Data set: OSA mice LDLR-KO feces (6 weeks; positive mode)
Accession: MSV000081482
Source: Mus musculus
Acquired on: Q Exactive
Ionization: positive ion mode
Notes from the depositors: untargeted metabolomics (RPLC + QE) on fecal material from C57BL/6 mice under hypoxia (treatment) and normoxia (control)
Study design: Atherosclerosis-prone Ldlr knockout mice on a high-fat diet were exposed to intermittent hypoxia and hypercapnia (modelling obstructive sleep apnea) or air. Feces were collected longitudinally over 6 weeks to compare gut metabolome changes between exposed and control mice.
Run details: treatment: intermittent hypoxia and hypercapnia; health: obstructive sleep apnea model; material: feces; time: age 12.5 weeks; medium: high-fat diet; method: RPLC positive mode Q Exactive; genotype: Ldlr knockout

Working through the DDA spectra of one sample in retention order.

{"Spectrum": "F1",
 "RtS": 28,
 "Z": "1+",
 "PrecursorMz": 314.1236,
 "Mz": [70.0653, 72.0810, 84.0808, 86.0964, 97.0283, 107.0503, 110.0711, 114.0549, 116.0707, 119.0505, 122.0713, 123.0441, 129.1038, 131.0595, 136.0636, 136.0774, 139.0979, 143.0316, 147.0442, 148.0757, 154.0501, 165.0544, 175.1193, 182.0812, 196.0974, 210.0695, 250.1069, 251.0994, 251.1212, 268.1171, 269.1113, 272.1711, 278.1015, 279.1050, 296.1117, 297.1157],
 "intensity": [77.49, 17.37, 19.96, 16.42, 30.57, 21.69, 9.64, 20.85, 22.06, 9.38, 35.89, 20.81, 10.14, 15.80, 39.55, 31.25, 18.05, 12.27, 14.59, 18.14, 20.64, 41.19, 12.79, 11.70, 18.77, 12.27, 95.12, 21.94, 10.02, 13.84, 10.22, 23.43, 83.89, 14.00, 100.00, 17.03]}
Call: Likely formula C14H19NO7 ([M+H]+, ion C14H20NO7+). Likely class: Carboxylic acids and derivatives. Estimated probability 0.99.
Candidates for C14H19NO7 [M+H]+, with the chance of each: O=C(O)C(Cc1ccc(O)cc1)NCC1(O)OCC(O)C1O (in silico) 0.17; something else 0.83
Peak formulas, by exact mass: 70.0653 C4H8N+; 72.0810 C4H10N+; 84.0808 C5H10N+; 86.0964 C5H12N+; 97.0283 C5H5O2+; 107.0503 C7H7O+; 114.0549 C5H8NO2+; 116.0707 C5H10NO2+ (loss of C9H10O5); 119.0505 C8H7O+ (loss of C6H13NO6); 123.0441 C7H7O2+ (loss of C7H13NO5); 147.0442 C9H7O2+ (loss of C5H13NO5); 148.0757 C9H10NO+ (loss of C5H10O6); 154.0501 C7H8NO3+ (loss of C7H12O4); 165.0544 C9H9O3+ (loss of C5H11NO4); 182.0812 C9H12NO3+ (loss of C5H8O4); 196.0974 C10H14NO3+ (loss of C4H6O4); 250.1069 C13H16NO4+ (loss of CH2O2 + H2O); 268.1171 C13H18NO5+ (loss of CH2O2); 278.1015 C14H16NO5+ (loss of 2 H2O); 296.1117 C14H18NO6+ (loss of H2O)

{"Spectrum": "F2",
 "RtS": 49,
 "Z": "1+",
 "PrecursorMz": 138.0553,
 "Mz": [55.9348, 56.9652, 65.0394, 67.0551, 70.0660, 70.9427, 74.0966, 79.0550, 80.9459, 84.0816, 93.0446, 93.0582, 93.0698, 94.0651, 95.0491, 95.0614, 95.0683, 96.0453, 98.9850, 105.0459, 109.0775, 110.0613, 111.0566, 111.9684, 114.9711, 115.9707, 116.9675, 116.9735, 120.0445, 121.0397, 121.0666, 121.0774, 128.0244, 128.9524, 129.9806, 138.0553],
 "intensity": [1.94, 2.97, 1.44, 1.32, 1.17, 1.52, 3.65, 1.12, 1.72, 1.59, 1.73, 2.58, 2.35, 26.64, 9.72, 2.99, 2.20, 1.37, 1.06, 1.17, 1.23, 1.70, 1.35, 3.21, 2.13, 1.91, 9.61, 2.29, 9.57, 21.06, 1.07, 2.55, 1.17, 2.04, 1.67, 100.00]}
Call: The ion is C7H8NO2+. Estimated probability 1.00.
Peak formulas, by exact mass: 65.0394 C5H5+ (loss of C2H3NO2); 67.0551 C5H7+ (loss of C2HNO2); 79.0550 C6H7+ (loss of CHNO2); 94.0651 C6H8N+ (loss of CO2); 95.0491 C6H7O+ (loss of HNCO); 96.0453 C5H6NO+ (loss of C2H2O); 110.0613 C6H8NO+ (loss of CO); 120.0445 C7H6NO+ (loss of H2O); 138.0553 precursor

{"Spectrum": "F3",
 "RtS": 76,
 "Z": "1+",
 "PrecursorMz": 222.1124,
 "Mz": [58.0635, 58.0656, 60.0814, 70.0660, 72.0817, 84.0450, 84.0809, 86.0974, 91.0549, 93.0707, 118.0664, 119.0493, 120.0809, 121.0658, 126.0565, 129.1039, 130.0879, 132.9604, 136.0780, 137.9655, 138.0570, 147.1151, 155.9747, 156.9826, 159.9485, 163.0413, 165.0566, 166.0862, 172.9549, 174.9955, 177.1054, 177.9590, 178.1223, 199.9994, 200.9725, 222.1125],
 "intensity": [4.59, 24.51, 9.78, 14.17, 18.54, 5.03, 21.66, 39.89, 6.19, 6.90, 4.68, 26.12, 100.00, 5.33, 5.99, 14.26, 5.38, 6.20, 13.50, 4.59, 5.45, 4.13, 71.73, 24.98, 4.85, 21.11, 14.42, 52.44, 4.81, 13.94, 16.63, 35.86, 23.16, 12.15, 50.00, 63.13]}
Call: Likely formula C12H15NO3 ([M+H]+, ion C12H16NO3+). Estimated probability 0.90.
Candidates for C12H15NO3 [M+H]+, with the chance of each: 3-phenyl-2-(propanoylamino)propanoic acid, CCC(=O)NC(Cc1ccccc1)C(=O)O 0.16; something else 0.84
Peak formulas, by exact mass: 58.0656 C3H8N+ (loss of C9H8O3); 60.0814 C3H10N+ (loss of C9H6O3); 70.0660 C4H8N+ (loss of C8H8O3); 72.0817 C4H10N+ (loss of C8H6O3); 84.0450 C4H6NO+ (loss of C8H10O2); 84.0809 C5H10N+ (loss of C7H6O3); 86.0974 C5H12N+ (loss of C7H4O3); 91.0549 C7H7+ (loss of C5H9NO3); 93.0707 C7H9+ (loss of C5H7NO3); 118.0664 C8H8N+ (loss of C4H8O3); 119.0493 C8H7O+ (loss of C4H9NO2); 120.0809 C8H10N+ (loss of C4H6O3); 121.0658 C8H9O+ (loss of C4H7NO2); 166.0862 C9H12NO2+ (loss of C3H4O); 178.1223 C11H16NO+ (loss of CO2); 222.1125 precursor

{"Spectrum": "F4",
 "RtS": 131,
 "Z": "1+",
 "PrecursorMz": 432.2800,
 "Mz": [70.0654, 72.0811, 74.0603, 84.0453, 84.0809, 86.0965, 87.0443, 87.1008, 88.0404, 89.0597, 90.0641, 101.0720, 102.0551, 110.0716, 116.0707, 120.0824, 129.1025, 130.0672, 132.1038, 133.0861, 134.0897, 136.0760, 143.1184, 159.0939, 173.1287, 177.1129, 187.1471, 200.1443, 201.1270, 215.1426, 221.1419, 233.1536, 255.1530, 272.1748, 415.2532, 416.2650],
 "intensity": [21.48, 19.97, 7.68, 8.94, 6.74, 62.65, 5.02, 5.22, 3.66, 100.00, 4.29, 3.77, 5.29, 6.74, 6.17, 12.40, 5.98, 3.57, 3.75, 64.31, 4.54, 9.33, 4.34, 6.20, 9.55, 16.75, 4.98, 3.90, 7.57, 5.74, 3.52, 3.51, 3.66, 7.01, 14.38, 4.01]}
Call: The ion is C18H42NO10+. Likely class: Organooxygen compounds. Estimated probability 1.00.
Peak formulas, by exact mass: 87.0443 C4H7O2+; 89.0597 C4H9O2+; 133.0861 C6H13O3+; 177.1129 C8H17O4+; 187.1471 C14H19+; 201.1270 C14H17O+; 215.1426 C15H19O+; 415.2532 C18H39O10+ (loss of NH3)

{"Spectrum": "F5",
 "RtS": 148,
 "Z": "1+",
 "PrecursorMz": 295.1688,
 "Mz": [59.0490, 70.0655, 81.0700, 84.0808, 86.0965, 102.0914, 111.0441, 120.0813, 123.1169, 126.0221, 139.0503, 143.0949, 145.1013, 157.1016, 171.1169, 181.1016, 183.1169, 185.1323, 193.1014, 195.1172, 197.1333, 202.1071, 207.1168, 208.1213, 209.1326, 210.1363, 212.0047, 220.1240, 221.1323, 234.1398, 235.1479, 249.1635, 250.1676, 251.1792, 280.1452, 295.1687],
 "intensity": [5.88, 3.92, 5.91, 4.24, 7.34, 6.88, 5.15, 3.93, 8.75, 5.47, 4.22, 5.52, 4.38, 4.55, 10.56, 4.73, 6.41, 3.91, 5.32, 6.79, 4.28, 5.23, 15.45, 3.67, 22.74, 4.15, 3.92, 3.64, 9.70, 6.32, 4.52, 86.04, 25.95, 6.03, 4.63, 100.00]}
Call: The ion is C20H23O2+. Estimated probability 0.98.
Candidates for C20H22O2 [M+H]+, with the chance of each: C=C(C)c1ccc2c(c1)CCC1C3=C(CCC21C)C(=O)OC3 0.24; MF-EA-705alpha, C=CC=Cc1cc(C)ccc1C(C)=CC=CC=CCC(=O)O 0.04; something else 0.72
Peak formulas, by exact mass: 59.0490 C3H7O+; 81.0700 C6H9+; 111.0441 C6H7O2+ (loss of C14H16); 123.1169 C9H15+ (loss of C11H8O2); 145.1013 C11H13+ (loss of C9H10O2); 157.1016 C12H13+ (loss of C8H10O2); 171.1169 C13H15+ (loss of C7H8O2); 181.1016 C14H13+ (loss of C6H10O2); 183.1169 C14H15+ (loss of C6H8O2); 185.1323 C14H17+ (loss of C6H6O2); 193.1014 C15H13+ (loss of C5H10O2); 195.1172 C15H15+ (loss of C5H8O2); 197.1333 C15H17+ (loss of C5H6O2); 207.1168 C16H15+ (loss of C4H8O2); 209.1326 C16H17+ (loss of C4H6O2); 221.1323 C17H17+ (loss of C3H6O2); 235.1479 C18H19+ (loss of C2H4O2); 249.1635 C19H21+ (loss of CH2O2); 251.1792 C19H23+ (loss of CO2); 295.1687 precursor

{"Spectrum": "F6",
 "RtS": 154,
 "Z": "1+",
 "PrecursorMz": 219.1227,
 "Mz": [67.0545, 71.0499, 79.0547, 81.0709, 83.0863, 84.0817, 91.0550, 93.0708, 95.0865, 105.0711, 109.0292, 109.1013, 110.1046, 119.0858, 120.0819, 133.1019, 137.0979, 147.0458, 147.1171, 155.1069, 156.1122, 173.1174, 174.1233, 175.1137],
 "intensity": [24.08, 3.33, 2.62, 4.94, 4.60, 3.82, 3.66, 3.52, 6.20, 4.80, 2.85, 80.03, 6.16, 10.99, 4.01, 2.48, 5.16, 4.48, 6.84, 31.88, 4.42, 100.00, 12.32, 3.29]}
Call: Likely formula C10H18O5 ([M+H]+, ion C10H19O5+). Estimated probability 0.98.
Candidates for C10H18O5 [M+H]+, with the chance of each: 2-Hydroxydecanedioic acid, O=C(O)CCCCCCCC(O)C(=O)O 0.44; something else 0.56
Peak formulas, by exact mass: 67.0545 C5H7+ (loss of C5H12O5); 81.0709 C6H9+ (loss of C4H10O5); 83.0863 C6H11+ (loss of C4H8O5); 95.0865 C7H11+ (loss of C3H8O5); 105.0711 C8H9+ (loss of C2H10O5); 109.1013 C8H13+ (loss of C2H6O5); 119.0858 C9H11+ (loss of CH8O5); 155.1069 C9H15O2+ (loss of CH2O2 + H2O); 173.1174 C9H17O3+ (loss of CH2O2)

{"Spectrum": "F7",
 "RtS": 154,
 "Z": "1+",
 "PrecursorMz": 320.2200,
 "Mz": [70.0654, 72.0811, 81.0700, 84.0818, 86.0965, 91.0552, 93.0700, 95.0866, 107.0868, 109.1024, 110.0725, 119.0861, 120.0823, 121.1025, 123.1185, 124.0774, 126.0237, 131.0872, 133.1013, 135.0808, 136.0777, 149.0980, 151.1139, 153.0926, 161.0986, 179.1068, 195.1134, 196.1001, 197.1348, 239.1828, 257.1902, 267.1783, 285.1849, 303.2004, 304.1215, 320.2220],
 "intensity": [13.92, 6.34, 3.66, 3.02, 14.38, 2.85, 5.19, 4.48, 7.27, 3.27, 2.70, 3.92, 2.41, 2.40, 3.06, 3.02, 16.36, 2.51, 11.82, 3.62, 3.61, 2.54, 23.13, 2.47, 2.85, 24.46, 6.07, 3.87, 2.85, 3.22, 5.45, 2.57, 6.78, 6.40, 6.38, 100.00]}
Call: The ion is C19H30NO3+. Estimated probability 0.98.
Peak formulas, by exact mass: 70.0654 C4H8N+; 72.0811 C4H10N+; 81.0700 C6H9+; 84.0818 C5H10N+; 86.0965 C5H12N+; 91.0552 C7H7+; 93.0700 C7H9+; 95.0866 C7H11+; 107.0868 C8H11+; 109.1024 C8H13+; 119.0861 C9H11+; 121.1025 C9H13+ (loss of C10H17NO3); 133.1013 C10H13+ (loss of C9H17NO3); 135.0808 C9H11O+ (loss of C10H19NO2); 179.1068 C11H15O2+ (loss of C8H15NO); 257.1902 C18H25O+ (loss of CH5NO2); 285.1849 C19H25O2+ (loss of H2O + NH3); 320.2220 precursor

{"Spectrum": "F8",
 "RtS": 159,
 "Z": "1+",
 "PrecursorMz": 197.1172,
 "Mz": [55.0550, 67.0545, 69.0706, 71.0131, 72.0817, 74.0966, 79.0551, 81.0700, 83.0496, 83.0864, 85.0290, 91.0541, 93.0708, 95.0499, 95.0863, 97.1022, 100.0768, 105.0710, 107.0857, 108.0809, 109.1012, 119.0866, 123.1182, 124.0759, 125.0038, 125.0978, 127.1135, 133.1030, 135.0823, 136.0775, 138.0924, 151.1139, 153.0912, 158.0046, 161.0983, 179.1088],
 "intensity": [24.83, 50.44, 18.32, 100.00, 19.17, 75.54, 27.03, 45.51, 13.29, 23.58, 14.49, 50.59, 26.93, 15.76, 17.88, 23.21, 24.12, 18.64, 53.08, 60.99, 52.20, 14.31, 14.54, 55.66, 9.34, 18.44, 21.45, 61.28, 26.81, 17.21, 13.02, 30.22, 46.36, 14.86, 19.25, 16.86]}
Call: The ion is C11H17O3+. Estimated probability 1.00.
Peak formulas, by exact mass: 55.0550 C4H7+ (loss of C7H10O3); 67.0545 C5H7+ (loss of C6H10O3); 69.0706 C5H9+ (loss of C6H8O3); 71.0131 C3H3O2+ (loss of C8H14O); 79.0551 C6H7+ (loss of C5H10O3); 81.0700 C6H9+ (loss of C5H8O3); 83.0496 C5H7O+ (loss of C6H10O2); 83.0864 C6H11+ (loss of C5H6O3); 85.0290 C4H5O2+ (loss of C7H12O); 91.0541 C7H7+ (loss of C4H10O3); 93.0708 C7H9+ (loss of C4H8O3); 95.0499 C6H7O+ (loss of C5H10O2); 95.0863 C7H11+ (loss of C4H6O3); 97.1022 C7H13+ (loss of C4H4O3); 105.0710 C8H9+ (loss of C3H8O3); 107.0857 C8H11+ (loss of C3H6O3); 109.1012 C8H13+ (loss of C3H4O3); 119.0866 C9H11+ (loss of C2H6O3); 123.1182 C9H15+ (loss of C2H2O3); 153.0912 C9H13O2+ (loss of C2H4O)

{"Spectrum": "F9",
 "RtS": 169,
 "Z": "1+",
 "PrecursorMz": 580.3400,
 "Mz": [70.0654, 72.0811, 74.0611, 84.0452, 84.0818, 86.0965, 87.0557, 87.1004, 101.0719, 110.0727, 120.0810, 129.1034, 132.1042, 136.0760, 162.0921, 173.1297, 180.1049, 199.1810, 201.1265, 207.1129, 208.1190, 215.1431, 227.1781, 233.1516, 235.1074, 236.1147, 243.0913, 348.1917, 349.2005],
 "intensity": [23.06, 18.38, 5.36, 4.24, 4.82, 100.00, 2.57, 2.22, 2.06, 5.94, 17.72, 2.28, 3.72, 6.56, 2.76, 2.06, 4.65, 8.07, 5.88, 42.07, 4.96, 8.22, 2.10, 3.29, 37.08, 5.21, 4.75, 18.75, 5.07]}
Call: Likely formula C28H45N5O8 ([M+H]+, ion C28H46N5O8+). Estimated probability 0.94.
Peak formulas, by exact mass: 70.0654 C4H8N+; 72.0811 C4H10N+; 74.0611 C3H8NO+; 84.0452 C4H6NO+; 84.0818 C5H10N+; 86.0965 C5H12N+; 120.0810 C8H10N+; 136.0760 C8H10NO+; 199.1810 C11H23N2O+; 201.1265 C14H17O+; 207.1129 C11H15N2O2+; 215.1431 C15H19O+; 235.1074 C12H15N2O3+; 243.0913 C17H11N2+; 348.1917 C18H26N3O4+; 349.2005 C20H29O5+

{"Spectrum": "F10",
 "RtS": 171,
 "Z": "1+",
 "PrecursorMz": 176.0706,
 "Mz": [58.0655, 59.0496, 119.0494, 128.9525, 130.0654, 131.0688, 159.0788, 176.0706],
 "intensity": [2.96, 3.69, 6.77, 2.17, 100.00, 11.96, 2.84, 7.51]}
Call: Likely formula C10H9NO2 ([M+H]+, ion C10H10NO2+). Likely class: Indoles and derivatives. Estimated probability 0.99.
Candidates for C10H9NO2 [M+H]+, with the chance of each: Indole-3-acetic acid, O=C(O)Cc1c[nH]c2ccccc12 0.38; something else 0.62
Peak formulas, by exact mass: 119.0494 C8H7O+ (loss of C2H3NO); 130.0654 C9H8N+ (loss of CH2O2); 176.0706 precursor

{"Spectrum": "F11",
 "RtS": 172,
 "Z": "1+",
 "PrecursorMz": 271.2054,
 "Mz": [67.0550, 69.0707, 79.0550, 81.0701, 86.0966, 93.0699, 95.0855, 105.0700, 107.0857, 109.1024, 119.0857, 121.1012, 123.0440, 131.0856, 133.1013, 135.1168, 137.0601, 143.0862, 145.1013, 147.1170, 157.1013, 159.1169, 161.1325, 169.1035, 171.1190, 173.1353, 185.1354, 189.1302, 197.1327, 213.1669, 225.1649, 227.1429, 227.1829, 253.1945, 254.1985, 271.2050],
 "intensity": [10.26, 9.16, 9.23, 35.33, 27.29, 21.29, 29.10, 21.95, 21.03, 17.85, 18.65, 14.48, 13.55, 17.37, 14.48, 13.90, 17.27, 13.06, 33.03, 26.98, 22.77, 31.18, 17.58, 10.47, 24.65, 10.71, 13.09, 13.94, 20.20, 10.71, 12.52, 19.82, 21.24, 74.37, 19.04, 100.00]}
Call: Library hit: Dehydroepiandrosterone; C19H28O2; [M+H-H2O]+; CC12CCC3C(CC=C4CC(O)CCC43C)C1CCC2=O. Class: Lipids and lipid-like molecules / Steroids and steroid derivatives.
Peak formulas, by exact mass: 67.0550 C5H7+; 69.0707 C5H9+; 79.0550 C6H7+ (loss of C13H20O); 81.0701 C6H9+ (loss of C13H18O); 93.0699 C7H9+ (loss of C12H18O); 95.0855 C7H11+ (loss of C12H16O); 105.0700 C8H9+ (loss of C11H18O); 107.0857 C8H11+ (loss of C11H16O); 109.1024 C8H13+ (loss of C11H14O); 119.0857 C9H11+ (loss of C10H16O); 121.1012 C9H13+ (loss of C10H14O); 131.0856 C10H11+ (loss of C9H16O); 133.1013 C10H13+ (loss of C9H14O); 135.1168 C10H15+ (loss of C9H12O); 143.0862 C11H11+ (loss of C8H16O); 145.1013 C11H13+ (loss of C8H14O); 147.1170 C11H15+ (loss of C8H12O); 157.1013 C12H13+ (loss of C7H14O); 159.1169 C12H15+ (loss of C7H12O); 161.1325 C12H17+ (loss of C7H10O); 197.1327 C15H17+ (loss of C4H10O); 225.1649 C17H21+ (loss of C2H6O); 253.1945 C19H25+ (loss of H2O); 271.2050 precursor

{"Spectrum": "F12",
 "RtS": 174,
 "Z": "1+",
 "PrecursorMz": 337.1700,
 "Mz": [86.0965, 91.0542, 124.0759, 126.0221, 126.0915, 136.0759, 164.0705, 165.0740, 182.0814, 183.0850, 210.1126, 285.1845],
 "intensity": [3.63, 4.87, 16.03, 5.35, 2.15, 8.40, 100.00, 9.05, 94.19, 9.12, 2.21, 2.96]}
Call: No annotation.

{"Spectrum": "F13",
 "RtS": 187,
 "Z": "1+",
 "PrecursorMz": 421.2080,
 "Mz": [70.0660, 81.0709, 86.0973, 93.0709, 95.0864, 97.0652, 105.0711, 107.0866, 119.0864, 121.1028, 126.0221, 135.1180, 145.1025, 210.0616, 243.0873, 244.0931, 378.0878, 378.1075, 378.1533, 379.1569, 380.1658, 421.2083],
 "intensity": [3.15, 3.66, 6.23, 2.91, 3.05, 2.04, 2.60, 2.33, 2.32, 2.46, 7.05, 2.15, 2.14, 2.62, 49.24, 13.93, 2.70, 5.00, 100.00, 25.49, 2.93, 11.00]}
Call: Unknown.

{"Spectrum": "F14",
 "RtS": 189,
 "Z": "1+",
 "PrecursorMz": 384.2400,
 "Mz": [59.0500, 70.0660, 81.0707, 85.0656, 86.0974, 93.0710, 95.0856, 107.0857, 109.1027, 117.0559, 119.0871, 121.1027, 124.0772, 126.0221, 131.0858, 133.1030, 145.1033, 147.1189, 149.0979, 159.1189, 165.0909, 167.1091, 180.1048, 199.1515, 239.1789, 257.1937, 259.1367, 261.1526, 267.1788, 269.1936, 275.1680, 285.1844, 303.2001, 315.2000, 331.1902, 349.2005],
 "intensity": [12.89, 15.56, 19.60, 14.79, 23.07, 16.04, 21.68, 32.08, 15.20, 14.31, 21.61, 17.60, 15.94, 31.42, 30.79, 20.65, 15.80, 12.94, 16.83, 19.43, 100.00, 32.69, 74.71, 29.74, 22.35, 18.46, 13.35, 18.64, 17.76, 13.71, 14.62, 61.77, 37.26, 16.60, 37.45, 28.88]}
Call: The ion is C20H34NO6+. Estimated probability 0.98.
Peak formulas, by exact mass: 59.0500 C3H7O+; 81.0707 C6H9+; 85.0656 C5H9O+; 93.0710 C7H9+; 95.0856 C7H11+; 107.0857 C8H11+; 117.0559 C5H9O3+; 131.0858 C10H11+; 165.0909 C10H13O2+; 239.1789 C18H23+ (loss of C2H11NO6); 267.1788 C12H27O6+ (loss of C8H7N); 285.1844 C19H25O2+ (loss of CH9NO4); 331.1902 C20H27O4+ (loss of 2 H2O + NH3); 349.2005 C20H29O5+ (loss of H2O + NH3)

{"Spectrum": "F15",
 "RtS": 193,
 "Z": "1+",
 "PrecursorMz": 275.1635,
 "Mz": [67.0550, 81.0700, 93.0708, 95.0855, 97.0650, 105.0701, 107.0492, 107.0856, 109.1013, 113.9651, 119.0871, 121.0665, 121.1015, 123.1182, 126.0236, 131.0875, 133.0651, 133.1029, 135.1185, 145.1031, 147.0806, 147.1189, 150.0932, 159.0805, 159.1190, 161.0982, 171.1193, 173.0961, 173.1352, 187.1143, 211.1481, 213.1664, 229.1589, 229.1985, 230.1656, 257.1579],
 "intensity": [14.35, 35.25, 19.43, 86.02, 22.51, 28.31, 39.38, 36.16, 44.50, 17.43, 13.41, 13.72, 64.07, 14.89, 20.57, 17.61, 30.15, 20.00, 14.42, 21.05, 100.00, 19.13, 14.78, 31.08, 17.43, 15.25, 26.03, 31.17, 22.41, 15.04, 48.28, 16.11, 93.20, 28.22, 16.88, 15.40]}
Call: Unknown.

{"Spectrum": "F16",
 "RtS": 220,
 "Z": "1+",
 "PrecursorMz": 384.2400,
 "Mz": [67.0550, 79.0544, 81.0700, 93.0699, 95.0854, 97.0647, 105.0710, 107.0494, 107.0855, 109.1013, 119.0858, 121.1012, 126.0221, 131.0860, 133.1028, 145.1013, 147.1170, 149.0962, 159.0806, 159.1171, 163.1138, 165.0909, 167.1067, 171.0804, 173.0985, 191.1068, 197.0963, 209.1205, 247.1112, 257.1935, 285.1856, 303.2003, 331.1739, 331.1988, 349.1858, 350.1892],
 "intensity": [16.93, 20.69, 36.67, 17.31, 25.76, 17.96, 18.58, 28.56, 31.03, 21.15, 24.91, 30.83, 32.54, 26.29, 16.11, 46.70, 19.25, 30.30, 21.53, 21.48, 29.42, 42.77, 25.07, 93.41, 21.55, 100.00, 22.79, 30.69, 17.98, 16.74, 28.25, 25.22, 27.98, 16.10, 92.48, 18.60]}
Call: The ion is C20H34NO6+. Estimated probability 0.96.
Peak formulas, by exact mass: 67.0550 C5H7+; 79.0544 C6H7+; 81.0700 C6H9+; 93.0699 C7H9+; 95.0854 C7H11+; 97.0647 C6H9O+; 105.0710 C8H9+; 107.0494 C7H7O+; 107.0855 C8H11+; 109.1013 C8H13+; 119.0858 C9H11+; 121.1012 C9H13+; 131.0860 C10H11+; 145.1013 C11H13+; 147.1170 C11H15+; 149.0962 C10H13O+; 159.0806 C11H11O+; 159.1171 C12H15+; 165.0909 C10H13O2+; 167.1067 C10H15O2+; 171.0804 C12H11O+; 191.1068 C12H15O2+ (loss of C8H19NO4); 197.0963 C14H13O+ (loss of C6H21NO5); 285.1856 C19H25O2+ (loss of CH9NO4)

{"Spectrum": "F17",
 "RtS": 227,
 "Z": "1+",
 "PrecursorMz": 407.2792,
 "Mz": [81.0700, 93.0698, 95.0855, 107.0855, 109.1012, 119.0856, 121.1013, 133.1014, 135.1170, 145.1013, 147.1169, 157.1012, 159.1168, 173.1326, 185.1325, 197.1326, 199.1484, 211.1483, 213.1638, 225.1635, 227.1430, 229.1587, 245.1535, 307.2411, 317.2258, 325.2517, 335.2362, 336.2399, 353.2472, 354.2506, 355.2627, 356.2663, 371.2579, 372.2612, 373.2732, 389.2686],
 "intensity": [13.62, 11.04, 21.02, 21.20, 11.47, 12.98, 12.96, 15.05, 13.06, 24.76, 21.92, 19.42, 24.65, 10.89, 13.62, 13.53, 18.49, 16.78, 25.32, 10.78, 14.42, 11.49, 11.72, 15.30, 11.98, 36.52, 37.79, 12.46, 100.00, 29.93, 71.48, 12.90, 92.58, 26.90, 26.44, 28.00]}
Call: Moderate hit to 3-alpha-7-beta-12-keto, C12CC(O)CCC1(C)C1CC(=O)C3(C)C(C(C)CCC(=O)O)CCC3C1C(O)C2; C24H38O5 as [M+H]+. The formula is firmer than the structure. Belongs to Lipids and lipid-like molecules / Steroids and steroid derivatives.
Peak formulas, by exact mass: 107.0855 C8H11+; 109.1012 C8H13+; 119.0856 C9H11+; 121.1013 C9H13+; 133.1014 C10H13+; 145.1013 C11H13+; 147.1169 C11H15+; 157.1012 C12H13+; 159.1168 C12H15+; 173.1326 C13H17+; 185.1325 C14H17+; 197.1326 C15H17+; 199.1484 C15H19+; 211.1483 C16H19+ (loss of C8H20O5); 213.1638 C16H21+ (loss of C8H18O5); 229.1587 C16H21O+ (loss of C8H18O4); 245.1535 C16H21O2+ (loss of C8H18O3); 307.2411 C23H31+ (loss of CH8O5); 317.2258 C24H29+ (loss of H10O5); 325.2517 C23H33O+ (loss of CH6O4); 335.2362 C24H31O+ (loss of H8O4); 353.2472 C24H33O2+ (loss of 3 H2O); 371.2579 C24H35O3+ (loss of 2 H2O); 389.2686 C24H37O4+ (loss of H2O)

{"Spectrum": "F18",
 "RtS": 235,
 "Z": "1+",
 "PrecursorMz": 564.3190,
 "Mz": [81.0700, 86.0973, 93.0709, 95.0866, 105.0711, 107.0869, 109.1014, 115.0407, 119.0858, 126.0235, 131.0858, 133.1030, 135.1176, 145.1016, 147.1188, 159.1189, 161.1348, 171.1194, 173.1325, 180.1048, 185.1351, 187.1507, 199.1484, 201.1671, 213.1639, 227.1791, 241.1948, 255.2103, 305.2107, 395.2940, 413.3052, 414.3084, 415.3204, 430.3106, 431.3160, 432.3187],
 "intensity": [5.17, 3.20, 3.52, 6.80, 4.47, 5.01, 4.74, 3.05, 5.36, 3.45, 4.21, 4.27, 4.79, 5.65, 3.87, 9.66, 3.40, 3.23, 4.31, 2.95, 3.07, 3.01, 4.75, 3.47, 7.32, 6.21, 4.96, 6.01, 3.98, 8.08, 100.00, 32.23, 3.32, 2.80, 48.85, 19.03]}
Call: Likely formula C27H46O9S ([M+NH4]+, ion C27H50NO9S+). Likely class: Steroids and steroid derivatives. Estimated probability 0.98.
Peak formulas, by exact mass: 81.0700 C6H9+; 95.0866 C7H11+; 105.0711 C8H9+; 107.0869 C8H11+; 109.1014 C8H13+; 119.0858 C9H11+; 131.0858 C10H11+; 135.1176 C10H15+; 145.1016 C11H13+; 159.1189 C9H19S+; 173.1325 C13H17+; 199.1484 C15H19+; 213.1639 C16H21+; 227.1791 C17H23+; 241.1948 C18H25+; 255.2103 C19H27+; 413.3052 C24H45O3S+ (loss of C3H5NO6); 431.3160 C24H47O4S+ (loss of C3H3NO5)
